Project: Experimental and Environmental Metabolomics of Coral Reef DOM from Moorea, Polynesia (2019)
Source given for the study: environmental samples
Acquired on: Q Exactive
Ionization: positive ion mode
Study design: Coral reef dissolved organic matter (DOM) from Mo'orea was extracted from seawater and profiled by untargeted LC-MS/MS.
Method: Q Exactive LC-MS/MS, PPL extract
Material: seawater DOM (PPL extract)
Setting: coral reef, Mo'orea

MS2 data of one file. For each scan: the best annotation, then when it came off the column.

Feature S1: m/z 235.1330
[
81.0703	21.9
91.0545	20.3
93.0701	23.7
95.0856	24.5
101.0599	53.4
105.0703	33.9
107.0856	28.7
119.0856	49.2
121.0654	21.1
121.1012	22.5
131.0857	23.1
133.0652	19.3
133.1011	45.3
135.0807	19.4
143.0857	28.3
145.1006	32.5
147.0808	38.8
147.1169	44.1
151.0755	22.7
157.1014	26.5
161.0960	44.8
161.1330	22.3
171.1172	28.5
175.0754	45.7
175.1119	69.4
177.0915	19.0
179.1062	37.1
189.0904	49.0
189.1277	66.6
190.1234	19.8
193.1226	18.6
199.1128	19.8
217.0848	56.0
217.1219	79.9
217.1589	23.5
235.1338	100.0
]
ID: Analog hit: Damsin | C=C1C(=O)OC2C1CCC(C)C1CCC(=O)C12C | [M+H]+ | delta -14.0157 | -CH2. Likely C14H18O3, observed as [M+H]+. Treat the relationship as a lead only. tR 14.66 min.
Fragment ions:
- m/z 81.0703 C6H9+
- m/z 91.0545 C7H7+
- m/z 93.0701 C7H9+
- m/z 95.0856 C7H11+
- m/z 105.0703 C8H9+
- m/z 107.0856 C8H11+
- m/z 119.0856 C9H11+
- m/z 121.0654 C8H9O+
- m/z 121.1012 C9H13+
- m/z 131.0857 C10H11+
- m/z 133.0652 C9H9O+
- m/z 133.1011 C10H13+
- m/z 135.0807 C9H11O+
- m/z 143.0857 C11H11+ loss of C3H8O3
- m/z 145.1006 C11H13+ loss of C3H6O3
- m/z 147.0808 C10H11O+ loss of C4H8O2
- m/z 147.1169 C11H15+ loss of C3H4O3
- m/z 157.1014 C12H13+ loss of C2H6O3
- m/z 161.0960 C11H13O+ loss of C3H6O2
- m/z 161.1330 C12H17+ loss of C2H2O3
- m/z 171.1172 C13H15+ loss of CH2O2 + H2O
- m/z 175.0754 C11H11O2+ loss of C3H8O
- m/z 175.1119 C12H15O+ loss of C2H4O2
- m/z 177.0915 C11H13O2+ loss of C3H6O
- m/z 189.0904 C12H13O2+ loss of C2H6O
- m/z 189.1277 C13H17O+ loss of CH2O2
- m/z 199.1128 C14H15O+ loss of 2 H2O
- m/z 217.1219 C14H17O2+ loss of H2O
- m/z 235.1338 precursor

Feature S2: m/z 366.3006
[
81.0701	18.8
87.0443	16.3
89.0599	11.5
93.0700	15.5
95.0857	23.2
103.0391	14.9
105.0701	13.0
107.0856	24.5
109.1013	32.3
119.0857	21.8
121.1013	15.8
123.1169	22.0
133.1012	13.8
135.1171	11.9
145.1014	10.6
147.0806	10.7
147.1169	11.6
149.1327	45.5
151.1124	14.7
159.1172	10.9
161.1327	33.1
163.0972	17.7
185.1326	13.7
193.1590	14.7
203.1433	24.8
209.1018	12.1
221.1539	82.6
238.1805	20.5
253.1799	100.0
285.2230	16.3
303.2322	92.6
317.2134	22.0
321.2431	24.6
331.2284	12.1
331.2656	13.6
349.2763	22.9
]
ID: Ion formula C22H40NO3+; adduct and structure open. tR 10.35 min.
Fragment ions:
- m/z 81.0701 C6H9+
- m/z 87.0443 C4H7O2+
- m/z 93.0700 C7H9+
- m/z 95.0857 C7H11+
- m/z 103.0391 C4H7O3+
- m/z 105.0701 C8H9+
- m/z 107.0856 C8H11+
- m/z 109.1013 C8H13+
- m/z 119.0857 C9H11+
- m/z 121.1013 C9H13+
- m/z 123.1169 C9H15+
- m/z 133.1012 C10H13+
- m/z 135.1171 C10H15+
- m/z 145.1014 C11H13+
- m/z 147.0806 C10H11O+
- m/z 147.1169 C11H15+
- m/z 149.1327 C11H17+
- m/z 151.1124 C10H15O+
- m/z 159.1172 C12H15+
- m/z 161.1327 C12H17+
- m/z 185.1326 C14H17+
- m/z 193.1590 C13H21O+
- m/z 221.1539 C14H21O2+
- m/z 238.1805 C14H24NO2+
- m/z 253.1799 C15H25O3+
- m/z 303.2322 C20H31O2+ loss of C2H9NO
- m/z 321.2431 C20H33O3+ loss of C2H7N

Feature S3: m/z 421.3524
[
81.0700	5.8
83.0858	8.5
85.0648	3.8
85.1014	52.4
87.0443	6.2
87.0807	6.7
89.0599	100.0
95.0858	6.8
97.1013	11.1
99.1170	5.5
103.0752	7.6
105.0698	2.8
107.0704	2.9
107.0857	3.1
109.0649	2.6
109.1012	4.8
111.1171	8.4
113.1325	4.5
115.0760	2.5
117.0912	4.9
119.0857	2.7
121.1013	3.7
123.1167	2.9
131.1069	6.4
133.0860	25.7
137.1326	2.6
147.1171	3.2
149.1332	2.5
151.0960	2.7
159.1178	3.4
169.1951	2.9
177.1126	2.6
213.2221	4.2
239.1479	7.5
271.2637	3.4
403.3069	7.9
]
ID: Ion formula C23H49O6+; adduct and structure open. Likely class: Organooxygen compounds. tR 11.16 min.
Fragment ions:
- m/z 81.0700 C6H9+
- m/z 83.0858 C6H11+
- m/z 85.1014 C6H13+
- m/z 87.0443 C4H7O2+
- m/z 87.0807 C5H11O+
- m/z 95.0858 C7H11+
- m/z 97.1013 C7H13+
- m/z 99.1170 C7H15+
- m/z 103.0752 C5H11O2+
- m/z 109.1012 C8H13+
- m/z 111.1171 C8H15+
- m/z 113.1325 C8H17+
- m/z 117.0912 C6H13O2+
- m/z 131.1069 C7H15O2+
- m/z 213.2221 C14H29O+

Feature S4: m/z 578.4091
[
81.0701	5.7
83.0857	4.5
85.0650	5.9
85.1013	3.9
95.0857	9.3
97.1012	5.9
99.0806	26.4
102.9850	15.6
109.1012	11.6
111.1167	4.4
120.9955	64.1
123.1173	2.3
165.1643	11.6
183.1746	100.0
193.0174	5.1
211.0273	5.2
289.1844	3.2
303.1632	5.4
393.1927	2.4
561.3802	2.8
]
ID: Ion C30H60NO7S+, likely [M+NH4]+ of C30H56O7S; structure open. tR 11.67 min.
Fragment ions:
- m/z 81.0701 C6H9+
- m/z 83.0857 C6H11+
- m/z 85.0650 C5H9O+
- m/z 95.0857 C7H11+
- m/z 97.1012 C7H13+
- m/z 99.0806 C6H11O+
- m/z 102.9850 C3H3O2S+
- m/z 109.1012 C8H13+
- m/z 111.1167 C8H15+
- m/z 120.9955 C3H5O3S+
- m/z 165.1643 C12H21+
- m/z 183.1746 C12H23O+
- m/z 193.0174 C6H9O5S+
- m/z 211.0273 C6H11O6S+
- m/z 303.1632 C15H27O4S+

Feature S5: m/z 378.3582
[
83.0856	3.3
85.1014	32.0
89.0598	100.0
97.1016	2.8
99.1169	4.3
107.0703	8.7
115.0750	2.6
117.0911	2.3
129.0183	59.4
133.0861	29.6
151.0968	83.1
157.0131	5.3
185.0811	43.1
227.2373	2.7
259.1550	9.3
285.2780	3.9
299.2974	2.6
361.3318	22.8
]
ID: Ion C21H48NO4+, likely [M+NH4]+ of C21H44O4; structure open. Likely class: Organooxygen compounds. tR 11.72 min.
Ranked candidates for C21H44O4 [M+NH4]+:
- 2-[2-(2-pentadecoxyethoxy)ethoxy]ethanol, CCCCCCCCCCCCCCCOCCOCCOCCO (0.46)
- not listed (0.54)
Fragment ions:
- m/z 85.1014 C6H13+
- m/z 99.1169 C7H15+
- m/z 107.0703 C4H11O3+
- m/z 151.0968 C6H15O4+
- m/z 361.3318 C21H45O4+ loss of NH3

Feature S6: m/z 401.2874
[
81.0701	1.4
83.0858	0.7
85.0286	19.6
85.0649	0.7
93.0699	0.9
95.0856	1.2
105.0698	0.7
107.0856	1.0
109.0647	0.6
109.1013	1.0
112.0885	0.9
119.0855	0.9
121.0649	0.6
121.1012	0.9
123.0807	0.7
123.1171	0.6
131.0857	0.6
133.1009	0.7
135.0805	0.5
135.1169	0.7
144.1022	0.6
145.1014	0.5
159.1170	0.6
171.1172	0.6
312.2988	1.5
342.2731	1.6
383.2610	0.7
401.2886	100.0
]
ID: Ion C20H42NaO6+, likely [M+Na]+ of C20H42O6; structure open. Likely class: Organooxygen compounds. This ion alone may not settle the call. tR 10.46 min.
Fragment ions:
- m/z 81.0701 C6H9+
- m/z 85.0286 C4H5O2+
- m/z 93.0699 C7H9+
- m/z 95.0856 C7H11+
- m/z 107.0856 C8H11+
- m/z 109.1013 C8H13+
- m/z 119.0855 C9H11+
- m/z 121.1012 C9H13+
- m/z 401.2886 precursor

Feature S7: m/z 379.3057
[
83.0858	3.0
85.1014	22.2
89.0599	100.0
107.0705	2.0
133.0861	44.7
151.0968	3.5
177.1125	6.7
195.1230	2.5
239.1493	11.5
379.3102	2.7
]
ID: Ion formula C20H43O6+; adduct and structure open. Likely class: Organooxygen compounds. tR 10.45 min.
Fragment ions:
- m/z 85.1014 C6H13+
- m/z 89.0599 C4H9O2+
- m/z 133.0861 C6H13O3+
- m/z 177.1125 C8H17O4+
- m/z 239.1493 C10H23O6+
- m/z 379.3102 precursor
